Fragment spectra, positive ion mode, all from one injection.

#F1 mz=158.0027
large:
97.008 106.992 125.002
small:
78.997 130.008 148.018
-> No confident match or formula. RT 9.0 min.

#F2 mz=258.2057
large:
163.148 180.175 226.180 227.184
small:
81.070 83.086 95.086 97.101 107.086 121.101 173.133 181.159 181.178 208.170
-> Ion C14H28NO3+, likely [M+H]+ of C14H27NO3; structure open. RT 9.1 min.
Structure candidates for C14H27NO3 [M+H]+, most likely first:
  COC(=O)CCCCCCCCCCCC(N)=O (in silico) (0.09)
  14-amino-14-oxotetradecanoic acid, NC(=O)CCCCCCCCCCCCC(=O)O (in silico) (0.03)
  not listed (0.88)
Peak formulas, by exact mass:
  81.070: C6H9+ (loss of C8H19NO3)
  83.086: C6H11+ (loss of C8H17NO3)
  95.086: C7H11+ (loss of C7H17NO3)
  97.101: C7H13+ (loss of C7H15NO3)
  107.086: C8H11+ (loss of C6H17NO3)
  121.101: C9H13+ (loss of C5H15NO3)
  163.148: C12H19+ (loss of C2H9NO3)
  173.133: C13H17+ (loss of CH11NO3)
  180.175: C12H22N+ (loss of C2H6O3)
  181.159: C12H21O+ (loss of C2H7NO2)
  208.170: C13H22NO+ (loss of CH6O2)
  226.180: C13H24NO2+ (loss of CH4O)

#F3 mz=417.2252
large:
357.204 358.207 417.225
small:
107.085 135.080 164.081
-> Ion C22H34NaO6+, likely [M+Na]+ of C22H34O6; structure open. RT 9.3 min.
Peak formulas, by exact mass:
  107.085: C8H11+
  357.204: C20H30NaO4+ (loss of C2H4O2)
  417.225: C22H34NaO6+ precursor

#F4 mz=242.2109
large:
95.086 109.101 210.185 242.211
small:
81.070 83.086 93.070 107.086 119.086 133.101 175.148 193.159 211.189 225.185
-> Composition C14H28NO2+; not identified further. RT 9.4 min.
Peak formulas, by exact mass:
  81.070: C6H9+ (loss of C8H19NO2)
  83.086: C6H11+ (loss of C8H17NO2)
  93.070: C7H9+ (loss of C7H19NO2)
  95.086: C7H11+ (loss of C7H17NO2)
  107.086: C8H11+ (loss of C6H17NO2)
  109.101: C8H13+ (loss of C6H15NO2)
  119.086: C9H11+ (loss of C5H17NO2)
  133.101: C10H13+ (loss of C4H15NO2)
  175.148: C13H19+ (loss of CH9NO2)
  193.159: C13H21O+ (loss of CH7NO)
  210.185: C13H24NO+ (loss of CH4O)
  225.185: C14H25O2+ (loss of NH3)
  242.211: C14H28NO2+ precursor

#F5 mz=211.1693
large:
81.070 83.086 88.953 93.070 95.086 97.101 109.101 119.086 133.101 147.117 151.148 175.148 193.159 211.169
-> Composition C13H23O2+; not identified further. RT 9.4 min.
Peak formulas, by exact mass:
  81.070: C6H9+ (loss of C7H14O2)
  83.086: C6H11+ (loss of C7H12O2)
  93.070: C7H9+ (loss of C6H14O2)
  95.086: C7H11+ (loss of C6H12O2)
  97.101: C7H13+ (loss of C6H10O2)
  109.101: C8H13+ (loss of C5H10O2)
  133.101: C10H13+ (loss of C3H10O2)
  147.117: C11H15+ (loss of C2H8O2)
  151.148: C11H19+ (loss of C2H4O2)
  175.148: C13H19+ (loss of 2 H2O)
  193.159: C13H21O+ (loss of H2O)
  211.169: C13H23O2+ precursor

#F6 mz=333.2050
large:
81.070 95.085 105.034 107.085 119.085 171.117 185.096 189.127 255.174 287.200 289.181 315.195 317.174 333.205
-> Composition C20H29O4+; not identified further. RT 9.4 min.
Peak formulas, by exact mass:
  81.070: C6H9+
  95.085: C7H11+
  105.034: C7H5O+
  107.085: C8H11+
  119.085: C9H11+
  171.117: C13H15+ (loss of C7H14O4)
  185.096: C13H13O+ (loss of C7H16O3)
  189.127: C13H17O+ (loss of C7H12O3)
  255.174: C18H23O+ (loss of C2H6O3)
  287.200: C19H27O2+ (loss of CH2O2)
  289.181: C18H25O3+ (loss of C2H4O)
  315.195: C20H27O3+ (loss of H2O)
  317.174: C19H25O4+ (loss of CH4)
  333.205: C20H29O4+ precursor

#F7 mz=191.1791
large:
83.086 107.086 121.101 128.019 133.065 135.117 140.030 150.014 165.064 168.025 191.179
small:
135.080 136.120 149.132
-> Composition C14H23+; not identified further. RT 9.4 min.
Peak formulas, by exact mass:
  83.086: C6H11+ (loss of C8H12)
  107.086: C8H11+ (loss of C6H12)
  121.101: C9H13+ (loss of C5H10)
  135.117: C10H15+ (loss of C4H8)
  149.132: C11H17+ (loss of C3H6)
  191.179: C14H23+ precursor

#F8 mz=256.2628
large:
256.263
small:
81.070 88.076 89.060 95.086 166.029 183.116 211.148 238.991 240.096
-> Ion C16H34NO+, likely [M+H]+ of C16H33NO; structure open. RT 9.5 min.
Structure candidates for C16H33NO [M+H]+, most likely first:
  Palmitamide, CCCCCCCCCCCCCCCC(N)=O (0.18)
  not listed (0.82)
Peak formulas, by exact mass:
  81.070: C6H9+ (loss of C10H25NO)
  88.076: C4H10NO+ (loss of C12H24)
  95.086: C7H11+ (loss of C9H23NO)
  256.263: C16H34NO+ precursor

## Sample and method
Source given for the study: environmental samples
Acquired on: Q Exactive
Preparation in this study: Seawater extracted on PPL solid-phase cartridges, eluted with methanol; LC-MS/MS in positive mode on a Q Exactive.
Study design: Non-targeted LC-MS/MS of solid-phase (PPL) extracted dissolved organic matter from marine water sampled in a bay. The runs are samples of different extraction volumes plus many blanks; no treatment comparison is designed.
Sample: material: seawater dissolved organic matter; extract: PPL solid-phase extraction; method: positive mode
Study: Marine DOM Hawaii K-Bay Survey
